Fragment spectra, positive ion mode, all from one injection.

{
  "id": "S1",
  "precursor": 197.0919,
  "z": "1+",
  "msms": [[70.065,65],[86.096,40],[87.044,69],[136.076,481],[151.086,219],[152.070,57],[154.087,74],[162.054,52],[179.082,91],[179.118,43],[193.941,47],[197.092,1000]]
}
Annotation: Composition C9H13N2O3+; not identified further. Estimated probability 1.00. RT 54 s.
Peak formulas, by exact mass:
- 70.065 = C4H8N+ (loss of C5H5NO3)
- 87.044 = C4H7O2+ (loss of C5H6N2O)
- 136.076 = C8H10NO+ (loss of CH3NO2)
- 151.086 = C8H11N2O+ (loss of CH2O2)
- 152.070 = C8H10NO2+ (loss of CH3NO)
- 154.087 = C8H12NO2+ (loss of HNCO)
- 162.054 = C9H8NO2+ (loss of H2O + NH3)
- 179.082 = C9H11N2O2+ (loss of H2O)
- 197.092 = C9H13N2O3+ precursor

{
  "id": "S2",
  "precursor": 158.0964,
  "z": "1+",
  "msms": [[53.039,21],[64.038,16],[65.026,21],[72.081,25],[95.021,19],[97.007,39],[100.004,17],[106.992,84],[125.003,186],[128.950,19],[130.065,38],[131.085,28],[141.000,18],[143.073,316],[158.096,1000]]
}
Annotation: Composition C11H12N+; not identified further. Possibly formed in the source. Estimated probability 0.95. RT 118 s.
Peak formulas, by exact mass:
- 53.039 = C4H5+ (loss of C7H7N)
- 130.065 = C9H8N+ (loss of C2H4)
- 131.085 = C10H11+ (loss of HCN)
- 143.073 = C10H9N+•
- 158.096 = C11H12N+ precursor

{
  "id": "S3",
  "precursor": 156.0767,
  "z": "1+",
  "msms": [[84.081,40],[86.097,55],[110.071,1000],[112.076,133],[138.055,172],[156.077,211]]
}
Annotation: C6H9N3O2, seen as [M+H]+; assigned to histidine, NC(Cc1c[nH]cn1)C(=O)O. Class: Carboxylic acids and derivatives. Estimated probability 0.90. RT 42 s.
Peak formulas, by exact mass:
- 84.081 = C5H10N+ (loss of CN2O2)
- 110.071 = C5H8N3+ histidine immonium
- 156.077 = C6H10N3O2+ precursor
Possible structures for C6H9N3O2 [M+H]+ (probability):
- 0.90 histidine, NC(Cc1c[nH]cn1)C(=O)O
- 0.10 other

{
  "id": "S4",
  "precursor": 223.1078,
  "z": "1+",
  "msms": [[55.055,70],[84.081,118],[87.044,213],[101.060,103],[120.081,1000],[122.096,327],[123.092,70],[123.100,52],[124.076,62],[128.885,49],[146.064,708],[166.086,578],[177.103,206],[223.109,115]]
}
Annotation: Glycyl-phenylalanine, NCC(=O)NC(Cc1ccccc1)C(=O)O or a close isomer (C11H14N2O3, [M+H]+). Class: Carboxylic acids and derivatives. Estimated probability 0.91. RT 51 s.
Peak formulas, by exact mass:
- 55.055 = C4H7+ (loss of C7H8N2O3)
- 84.081 = C5H10N+ (loss of C6H5NO3)
- 87.044 = C4H7O2+ (loss of C7H8N2O)
- 101.060 = C5H9O2+ (loss of C6H6N2O)
- 120.081 = C8H10N+ (loss of C3H5NO3)
- 122.096 = C8H12N+ (loss of C3H3NO3)
- 123.092 = C7H11N2+ (loss of C4H4O3)
- 124.076 = C7H10NO+ (loss of C4H5NO2)
- 166.086 = C9H12NO2+ (loss of C2H3NO)
- 177.103 = C10H13N2O+ (loss of CH2O2)
- 223.109 = C11H15N2O3+ precursor
Possible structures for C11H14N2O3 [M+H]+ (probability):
- 0.91 Glycyl-phenylalanine, NCC(=O)NC(Cc1ccccc1)C(=O)O
- 0.09 other

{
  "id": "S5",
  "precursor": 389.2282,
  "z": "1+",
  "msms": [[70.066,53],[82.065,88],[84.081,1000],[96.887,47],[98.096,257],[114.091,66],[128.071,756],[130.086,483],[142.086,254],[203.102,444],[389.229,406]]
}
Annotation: Ion C18H33N2O7+, likely [M+H]+ of C18H32N2O7; structure open. Class: Carboxylic acids and derivatives. Estimated probability 0.94. RT 112 s.
Peak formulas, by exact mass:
- 70.066 = C4H8N+
- 82.065 = C5H8N+
- 84.081 = C5H10N+
- 98.096 = C6H12N+
- 114.091 = C6H12NO+
- 128.071 = C6H10NO2+
- 130.086 = C6H12NO2+
- 142.086 = C7H12NO2+
- 203.102 = C8H15N2O4+ (loss of C10H18O3)
- 389.229 = C18H33N2O7+ precursor

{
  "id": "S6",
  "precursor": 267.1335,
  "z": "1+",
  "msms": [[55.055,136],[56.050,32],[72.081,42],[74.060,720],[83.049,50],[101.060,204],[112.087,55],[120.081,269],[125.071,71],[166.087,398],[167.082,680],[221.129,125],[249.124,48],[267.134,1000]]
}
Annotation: Ion C13H19N2O4+, likely [M+H]+ of C13H18N2O4; structure open. Class: Carboxylic acids and derivatives. Estimated probability 0.97. RT 56 s.
Peak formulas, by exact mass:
- 55.055 = C4H7+
- 56.050 = C3H6N+
- 72.081 = C4H10N+ (loss of C9H9NO4)
- 74.060 = C3H8NO+ (loss of C10H11NO3)
- 83.049 = C5H7O+ (loss of C8H12N2O3)
- 101.060 = C5H9O2+ (loss of C8H10N2O2)
- 120.081 = C8H10N+ (loss of C5H9NO4)
- 125.071 = C6H9N2O+ (loss of C7H10O3)
- 166.087 = C9H12NO2+ (loss of C4H7NO2)
- 167.082 = C8H11N2O2+ (loss of C5H8O2)
- 221.129 = C12H17N2O2+ (loss of CH2O2)
- 249.124 = C13H17N2O3+ (loss of H2O)
- 267.134 = C13H19N2O4+ precursor
Possible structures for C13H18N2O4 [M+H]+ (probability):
- 0.30 H-Thr-Phe-OH, CC(O)C(N)C(=O)NC(Cc1ccccc1)C(=O)O
- 0.70 other

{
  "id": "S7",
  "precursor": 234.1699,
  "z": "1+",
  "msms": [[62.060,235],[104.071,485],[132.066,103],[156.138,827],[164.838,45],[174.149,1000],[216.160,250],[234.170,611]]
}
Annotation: Ion C11H24NO4+, likely [M+H]+ of C11H23NO4; structure open. Estimated probability 0.96. RT 115 s.
Peak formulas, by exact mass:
- 62.060 = C2H8NO+ (loss of C9H16O3)
- 104.071 = C4H10NO2+ (loss of C7H14O2)
- 132.066 = C5H10NO3+ (loss of C6H14O)
- 156.138 = C9H18NO+ (loss of C2H6O3)
- 174.149 = C9H20NO2+ (loss of C2H4O2)
- 216.160 = C11H22NO3+ (loss of H2O)
- 234.170 = C11H24NO4+ precursor
Possible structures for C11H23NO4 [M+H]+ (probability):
- 0.10 CCCCCC(O)C(CC(=O)O)NCCO (in silico)
- 0.90 other

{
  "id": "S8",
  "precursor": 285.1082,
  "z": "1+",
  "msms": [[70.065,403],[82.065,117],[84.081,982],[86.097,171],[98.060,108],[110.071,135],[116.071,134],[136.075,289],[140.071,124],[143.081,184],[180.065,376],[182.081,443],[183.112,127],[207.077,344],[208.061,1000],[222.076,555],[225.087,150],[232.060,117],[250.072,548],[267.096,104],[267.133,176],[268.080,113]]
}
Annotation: Best ion formula, uncertain: C12H17N2O6+. Estimated probability 0.87. RT 33 s.
Peak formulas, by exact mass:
- 70.065 = C4H8N+
- 82.065 = C5H8N+
- 84.081 = C5H10N+
- 86.097 = C5H12N+ (loss of C7H5NO6)
- 98.060 = C5H8NO+ (loss of C7H9NO5)
- 116.071 = C5H10NO2+ (loss of C7H7NO4)
- 136.075 = C8H10NO+ (loss of C4H7NO5)
- 140.071 = C7H10NO2+ (loss of C5H7NO4)
- 143.081 = C6H11N2O2+ (loss of C6H6O4)
- 180.065 = C9H10NO3+ (loss of C3H7NO3)
- 182.081 = C9H12NO3+ (loss of C3H5NO3)
- 183.112 = C9H15N2O2+ (loss of C3H2O4)
- 207.077 = C10H11N2O3+ (loss of C2H6O3)
- 208.061 = C10H10NO4+ (loss of C2H7NO2)
- 222.076 = C11H12NO4+ (loss of CH5NO2)
- 225.087 = C10H13N2O4+ (loss of C2H4O2)
- 232.060 = C12H10NO4+ (loss of 2 H2O + NH3)
- 250.072 = C12H12NO5+ (loss of H2O + NH3)
- 267.096 = C12H15N2O5+ (loss of H2O)
- 268.080 = C12H14NO6+ (loss of NH3)

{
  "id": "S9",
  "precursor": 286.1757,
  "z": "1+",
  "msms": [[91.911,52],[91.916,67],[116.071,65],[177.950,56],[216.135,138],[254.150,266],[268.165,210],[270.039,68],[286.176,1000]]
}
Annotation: Ion C13H24N3O4+, likely [M+H]+ of C13H23N3O4; structure open. Estimated probability 0.71. RT 122 s.
Peak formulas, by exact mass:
- 116.071 = C5H10NO2+ (loss of C8H14N2O2)
- 216.135 = C9H18N3O3+ (loss of C4H6O)
- 254.150 = C12H20N3O3+ (loss of CH4O)
- 268.165 = C13H22N3O3+ (loss of H2O)
- 286.176 = C13H24N3O4+ precursor
Possible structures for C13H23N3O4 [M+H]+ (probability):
- 0.39 COC(CNC(=O)N(CCC#N)CC(C)C)CC(=O)O
- 0.61 other

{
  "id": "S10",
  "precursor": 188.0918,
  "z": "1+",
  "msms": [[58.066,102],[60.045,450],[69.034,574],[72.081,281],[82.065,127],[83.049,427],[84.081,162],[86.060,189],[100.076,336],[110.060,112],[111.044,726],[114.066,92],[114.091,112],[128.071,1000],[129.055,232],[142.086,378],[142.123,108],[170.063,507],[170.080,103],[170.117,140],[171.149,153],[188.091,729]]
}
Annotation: Composition C8H14NO4+; not identified further. Estimated probability 0.99. RT 21 s.
Peak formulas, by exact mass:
- 58.066 = C3H8N+ (loss of C5H6O4)
- 60.045 = C2H6NO+ (loss of C6H8O3)
- 69.034 = C4H5O+ (loss of C4H9NO3)
- 72.081 = C4H10N+ (loss of C4H4O4)
- 82.065 = C5H8N+ (loss of C3H6O4)
- 83.049 = C5H7O+ (loss of C3H7NO3)
- 84.081 = C5H10N+ (loss of C3H4O4)
- 86.060 = C4H8NO+ (loss of C4H6O3)
- 100.076 = C5H10NO+ (loss of C3H4O3)
- 110.060 = C6H8NO+ (loss of C2H6O3)
- 111.044 = C6H7O2+ (loss of C2H7NO2)
- 114.091 = C6H12NO+ (loss of C2H2O3)
- 128.071 = C6H10NO2+ (loss of C2H4O2)
- 129.055 = C6H9O3+ (loss of C2H5NO)
- 142.086 = C7H12NO2+ (loss of CH2O2)
- 170.080 = C8H12NO3+ (loss of H2O)
- 188.091 = C8H14NO4+ precursor

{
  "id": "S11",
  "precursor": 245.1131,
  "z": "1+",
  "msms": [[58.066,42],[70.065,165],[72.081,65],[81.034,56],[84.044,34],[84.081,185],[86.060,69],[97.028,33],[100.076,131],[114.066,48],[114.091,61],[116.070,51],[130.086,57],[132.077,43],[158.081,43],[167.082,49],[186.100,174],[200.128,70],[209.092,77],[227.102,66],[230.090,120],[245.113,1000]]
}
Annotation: Ion C10H17N2O5+, likely [M+H]+ of C10H16N2O5; structure open. Class: Carboxylic acids and derivatives. Estimated probability 0.95. RT 20 s.
Peak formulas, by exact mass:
- 58.066 = C3H8N+ (loss of C7H9NO5)
- 70.065 = C4H8N+ (loss of C6H9NO5)
- 72.081 = C4H10N+ (loss of C6H7NO5)
- 81.034 = C5H5O+ (loss of C5H12N2O4)
- 84.044 = C4H6NO+ (loss of C6H11NO4)
- 84.081 = C5H10N+ (loss of C5H7NO5)
- 86.060 = C4H8NO+ (loss of C6H9NO4)
- 97.028 = C5H5O2+ (loss of C5H12N2O3)
- 100.076 = C5H10NO+ (loss of C5H7NO4)
- 114.091 = C6H12NO+ (loss of C4H5NO4)
- 116.070 = C5H10NO2+ (loss of C5H7NO3)
- 130.086 = C6H12NO2+ (loss of C4H5NO3)
- 158.081 = C7H12NO3+ (loss of C3H5NO2)
- 167.082 = C8H11N2O2+ (loss of C2H6O3)
- 209.092 = C10H13N2O3+ (loss of 2 H2O)
- 227.102 = C10H15N2O4+ (loss of H2O)
- 230.090 = C9H14N2O5+•
- 245.113 = C10H17N2O5+ precursor
Possible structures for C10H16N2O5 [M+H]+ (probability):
- 0.14 Palythine, COC1=C(N)CC(O)(CO)CC1=NCC(=O)O
- 0.07 Prolylglutamic acid, O=C(O)CCC(NC(=O)C1CCCN1)C(=O)O
- 0.79 other

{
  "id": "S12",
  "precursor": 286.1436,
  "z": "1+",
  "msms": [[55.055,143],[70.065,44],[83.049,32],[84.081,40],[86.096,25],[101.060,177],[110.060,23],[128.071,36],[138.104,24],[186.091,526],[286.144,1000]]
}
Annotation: Composition C17H20NO3+; not identified further. Estimated probability 1.00. RT 134 s.
Peak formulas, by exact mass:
- 55.055 = C4H7+
- 70.065 = C4H8N+
- 83.049 = C5H7O+
- 84.081 = C5H10N+
- 86.096 = C5H12N+
- 101.060 = C5H9O2+ (loss of C12H11NO)
- 110.060 = C6H8NO+ (loss of C11H12O2)
- 128.071 = C6H10NO2+ (loss of C11H10O)
- 186.091 = C12H12NO+ (loss of C5H8O2)
- 286.144 = C17H20NO3+ precursor

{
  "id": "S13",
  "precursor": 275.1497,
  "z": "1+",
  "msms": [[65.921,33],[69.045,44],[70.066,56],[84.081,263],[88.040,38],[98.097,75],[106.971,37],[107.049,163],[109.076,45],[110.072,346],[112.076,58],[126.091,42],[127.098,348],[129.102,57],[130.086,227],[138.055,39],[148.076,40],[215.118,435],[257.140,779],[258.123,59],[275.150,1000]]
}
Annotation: Composition C14H19N4O2+; not identified further. Estimated probability 0.97. RT 39 s.
Peak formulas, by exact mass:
- 69.045 = C3H5N2+
- 70.066 = C4H8N+
- 84.081 = C5H10N+ (loss of C9H9N3O2)
- 88.040 = C3H6NO2+ (loss of C11H13N3)
- 98.097 = C6H12N+ (loss of C8H7N3O2)
- 107.049 = C7H7O+ (loss of C7H12N4O)
- 109.076 = C6H9N2+ (loss of C8H10N2O2)
- 110.072 = C5H8N3+ (loss of C9H11NO2)
- 126.091 = C7H12NO+ (loss of C7H7N3O)
- 127.098 = C5H11N4+ (loss of C9H8O2)
- 130.086 = C6H12NO2+ (loss of C8H7N3)
- 138.055 = C7H8NO2+ (loss of C7H11N3)
- 148.076 = C9H10NO+ (loss of C5H9N3O)
- 215.118 = C13H15N2O+ (loss of CH4N2O)
- 257.140 = C14H17N4O+ (loss of H2O)
- 258.123 = C14H16N3O2+ (loss of NH3)
- 275.150 = C14H19N4O2+ precursor

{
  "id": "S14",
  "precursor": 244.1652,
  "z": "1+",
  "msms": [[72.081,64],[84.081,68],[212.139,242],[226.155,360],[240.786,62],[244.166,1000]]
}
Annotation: Best ion formula, uncertain: C11H22N3O3+. Estimated probability 0.85. RT 118 s.
Peak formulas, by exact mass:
- 72.081 = C4H10N+ (loss of C7H12N2O3)
- 84.081 = C5H10N+ (loss of C6H12N2O3)
- 212.139 = C10H18N3O2+ (loss of CH4O)
- 226.155 = C11H20N3O2+ (loss of H2O)
- 244.166 = C11H22N3O3+ precursor

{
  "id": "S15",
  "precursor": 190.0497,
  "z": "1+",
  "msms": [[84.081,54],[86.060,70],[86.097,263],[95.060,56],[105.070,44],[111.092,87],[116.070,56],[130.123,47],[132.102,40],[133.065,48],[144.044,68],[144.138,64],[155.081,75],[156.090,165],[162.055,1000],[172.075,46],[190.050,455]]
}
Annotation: Ion C10H8NO3+, likely [M+H]+ of C10H7NO3; structure open. Estimated probability 0.94. RT 41 s.
Peak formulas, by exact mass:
- 144.044 = C9H6NO+ (loss of CH2O2)
- 162.055 = C9H8NO2+ (loss of CO)
- 190.050 = C10H8NO3+ precursor
Possible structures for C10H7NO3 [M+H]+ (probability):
- 0.30 Kynurenic acid, O=C(O)c1cc(=O)c2ccccc2[nH]1
- 0.09 8-hydroxy-2-quinolinecarboxylic acid, O=C(O)c1ccc2cccc(O)c2n1
- 0.61 other

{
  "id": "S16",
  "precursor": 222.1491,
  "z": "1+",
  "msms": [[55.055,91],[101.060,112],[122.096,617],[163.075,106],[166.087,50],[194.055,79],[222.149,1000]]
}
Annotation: Composition C13H20NO2+; not identified further. Estimated probability 1.00. RT 78 s.
Peak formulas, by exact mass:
- 55.055 = C4H7+ (loss of C9H13NO2)
- 101.060 = C5H9O2+ (loss of C8H11N)
- 122.096 = C8H12N+ (loss of C5H8O2)
- 163.075 = C10H11O2+ (loss of C3H9N)
- 166.087 = C9H12NO2+ (loss of C4H8)
- 222.149 = C13H20NO2+ precursor

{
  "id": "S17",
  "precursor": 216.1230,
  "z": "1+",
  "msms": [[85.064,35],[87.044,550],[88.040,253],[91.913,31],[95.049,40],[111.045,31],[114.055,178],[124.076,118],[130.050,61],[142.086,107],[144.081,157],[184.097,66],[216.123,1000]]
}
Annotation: Composition C10H18NO4+; not identified further. Class: Carboxylic acids and derivatives. Estimated probability 0.97. RT 99 s.
Peak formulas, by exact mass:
- 85.064 = C5H9O+ (loss of C5H9NO3)
- 87.044 = C4H7O2+ (loss of C6H11NO2)
- 88.040 = C3H6NO2+ (loss of C7H12O2)
- 95.049 = C6H7O+ (loss of C4H11NO3)
- 111.045 = C6H7O2+ (loss of C4H11NO2)
- 114.055 = C5H8NO2+ (loss of C5H10O2)
- 124.076 = C7H10NO+ (loss of C3H8O3)
- 130.050 = C5H8NO3+ (loss of C5H10O)
- 142.086 = C7H12NO2+ (loss of C3H6O2)
- 144.081 = C10H10N+ (loss of H8O4)
- 184.097 = C9H14NO3+ (loss of CH4O)
- 216.123 = C10H18NO4+ precursor

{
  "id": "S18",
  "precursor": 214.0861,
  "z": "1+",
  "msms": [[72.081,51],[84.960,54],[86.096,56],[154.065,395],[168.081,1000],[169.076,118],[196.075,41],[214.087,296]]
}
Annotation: Composition C13H12NO2+; not identified further. Estimated probability 0.99. RT 114 s.
Peak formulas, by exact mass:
- 154.065 = C11H8N+ (loss of C2H4O2)
- 168.081 = C12H10N+ (loss of CH2O2)
- 196.075 = C13H10NO+ (loss of H2O)
- 214.087 = C13H12NO2+ precursor

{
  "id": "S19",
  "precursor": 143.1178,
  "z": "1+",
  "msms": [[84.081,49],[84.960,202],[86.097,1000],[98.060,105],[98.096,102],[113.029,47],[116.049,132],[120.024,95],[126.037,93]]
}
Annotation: Composition C7H15N2O+; not identified further. Class: Carboxylic acids and derivatives. Possibly formed in the source. Estimated probability 1.00. RT 37 s.
Peak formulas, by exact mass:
- 84.081 = C5H10N+ (loss of C2H5NO)
- 86.097 = C5H12N+ (loss of C2H3NO)
- 98.060 = C5H8NO+ (loss of C2H7N)
- 98.096 = C6H12N+ (loss of CH3NO)

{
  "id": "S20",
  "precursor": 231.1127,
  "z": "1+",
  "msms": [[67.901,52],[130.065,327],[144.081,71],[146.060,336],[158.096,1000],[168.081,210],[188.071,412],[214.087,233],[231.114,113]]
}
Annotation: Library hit: Tetrahydroharman-3-carboxylic acid; C13H14N2O2; [M+H]+; CC1NC(C(=O)O)Cc2c1[nH]c1ccccc21. (Alkaloids and derivatives > Harmala alkaloids). RT 114 s.
Peak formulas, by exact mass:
- 130.065 = C9H8N+ indolylmethyl (quinolinium)
- 144.081 = C10H10N+ (loss of C3H5NO2)
- 146.060 = C9H8NO+ (loss of C4H7NO)
- 158.096 = C11H12N+ (loss of C2H3NO2)
- 168.081 = C12H10N+ (loss of CH5NO2)
- 188.071 = C11H10NO2+ (loss of C2H5N)
- 214.087 = C13H12NO2+ (loss of NH3)
- 231.114 = C13H15N2O2+ precursor

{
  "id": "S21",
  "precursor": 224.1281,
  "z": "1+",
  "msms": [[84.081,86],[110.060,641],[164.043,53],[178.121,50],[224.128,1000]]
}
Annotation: Composition C12H18NO3+; not identified further. Estimated probability 0.99. RT 123 s.
Peak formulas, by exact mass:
- 84.081 = C5H10N+ (loss of C7H8O3)
- 110.060 = C6H8NO+ (loss of C6H10O2)
- 224.128 = C12H18NO3+ precursor

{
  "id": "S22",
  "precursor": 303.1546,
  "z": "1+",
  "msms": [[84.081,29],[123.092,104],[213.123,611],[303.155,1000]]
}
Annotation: Ion C13H23N2O6+, likely [M+H]+ of C13H22N2O6; structure open. Estimated probability 0.73. RT 17 s.
Peak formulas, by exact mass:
- 84.081 = C5H10N+
- 123.092 = C7H11N2+ (loss of C6H12O6)
- 213.123 = C10H17N2O3+ (loss of C3H6O3)
- 303.155 = C13H23N2O6+ precursor
Possible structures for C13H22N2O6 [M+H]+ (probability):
- 0.16 Palythinol, COC1=C(NC(C)CO)CC(O)(CO)CC1=NCC(=O)O
- 0.06 COC1=C(NCCO)CC(O)(CO)CC1=[N+](C)CC(=O)[O-]
- 0.78 other

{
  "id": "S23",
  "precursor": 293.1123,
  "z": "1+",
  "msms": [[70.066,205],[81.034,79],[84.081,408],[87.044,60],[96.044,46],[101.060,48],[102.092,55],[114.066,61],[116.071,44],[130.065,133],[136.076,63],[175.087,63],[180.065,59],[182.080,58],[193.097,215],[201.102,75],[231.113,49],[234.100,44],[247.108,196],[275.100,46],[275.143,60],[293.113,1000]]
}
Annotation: Ion C14H17N2O5+, likely [M+H]+ of C14H16N2O5; structure open. Class: Carboxylic acids and derivatives. Estimated probability 0.81. RT 32 s.
Peak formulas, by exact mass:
- 70.066 = C4H8N+
- 81.034 = C5H5O+
- 84.081 = C5H10N+
- 87.044 = C4H7O2+
- 96.044 = C5H6NO+ (loss of C9H11NO4)
- 101.060 = C5H9O2+ (loss of C9H8N2O3)
- 102.092 = C5H12NO+ (loss of C9H5NO4)
- 116.071 = C5H10NO2+ (loss of C9H7NO3)
- 130.065 = C9H8N+ (loss of C5H9NO5)
- 136.076 = C8H10NO+ (loss of C6H7NO4)
- 175.087 = C10H11N2O+ (loss of C4H6O4)
- 180.065 = C9H10NO3+ (loss of C5H7NO2)
- 182.080 = C9H12NO3+ (loss of C5H5NO2)
- 193.097 = C10H13N2O2+ (loss of C4H4O3)
- 201.102 = C12H13N2O+ (loss of C2H4O4)
- 231.113 = C13H15N2O2+ (loss of CH2O3)
- 234.100 = C12H14N2O3+•
- 247.108 = C13H15N2O3+ (loss of CH2O2)
- 293.113 = C14H17N2O5+ precursor

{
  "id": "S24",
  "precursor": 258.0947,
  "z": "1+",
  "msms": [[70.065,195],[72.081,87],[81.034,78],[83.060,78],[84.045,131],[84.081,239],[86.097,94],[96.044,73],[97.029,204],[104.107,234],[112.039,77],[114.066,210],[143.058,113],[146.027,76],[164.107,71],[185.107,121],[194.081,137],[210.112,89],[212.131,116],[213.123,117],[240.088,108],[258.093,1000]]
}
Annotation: Composition C9H17NNaO6+; not identified further. Another ion of the same compound would help confirm this. Estimated probability 0.92. RT 21 s.
Peak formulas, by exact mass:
- 70.065 = C4H8N+ (loss of C5H9NaO6)
- 72.081 = C4H10N+ (loss of C5H7NaO6)
- 81.034 = C5H5O+ (loss of C4H12NNaO5)
- 84.045 = C4H6NO+ (loss of C5H11NaO5)
- 84.081 = C5H10N+ (loss of C4H7NaO6)
- 86.097 = C5H12N+ (loss of C4H5NaO6)
- 96.044 = C5H6NO+ (loss of C4H11NaO5)
- 97.029 = C5H5O2+ (loss of C4H12NNaO4)
- 104.107 = C5H14NO+ (loss of C4H3NaO5)
- 112.039 = C5H6NO2+ (loss of C4H11NaO4)
- 258.093 = C9H17NNaO6+ precursor

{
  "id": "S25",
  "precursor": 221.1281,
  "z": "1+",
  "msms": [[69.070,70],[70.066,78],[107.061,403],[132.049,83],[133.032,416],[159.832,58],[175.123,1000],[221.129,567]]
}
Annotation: Composition C12H17N2O2+; not identified further. Estimated probability 0.99. RT 131 s.
Peak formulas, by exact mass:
- 69.070 = C5H9+ (loss of C7H8N2O2)
- 70.066 = C4H8N+ (loss of C8H9NO2)
- 107.061 = C6H7N2+ (loss of C6H10O2)
- 175.123 = C11H15N2+ (loss of CH2O2)
- 221.129 = C12H17N2O2+ precursor

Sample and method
Organism or sample type: Mus musculus
MS platform: Q Exactive
This injection: treatment: heat-killed Mycobacterium vaccae immunization (vs vehicle); latitude and longitude as deposited: 40.10 N, 107.25 W; method: C18 reverse phase, positive mode, Q Exactive; material: feces; setting: normal light:dark cycle; social defeat: SHC; strain: C57BL/6N; time: day 48
Study: ONR Primary - Stool
Tags: GNPS, stool, sleep, metabolomics
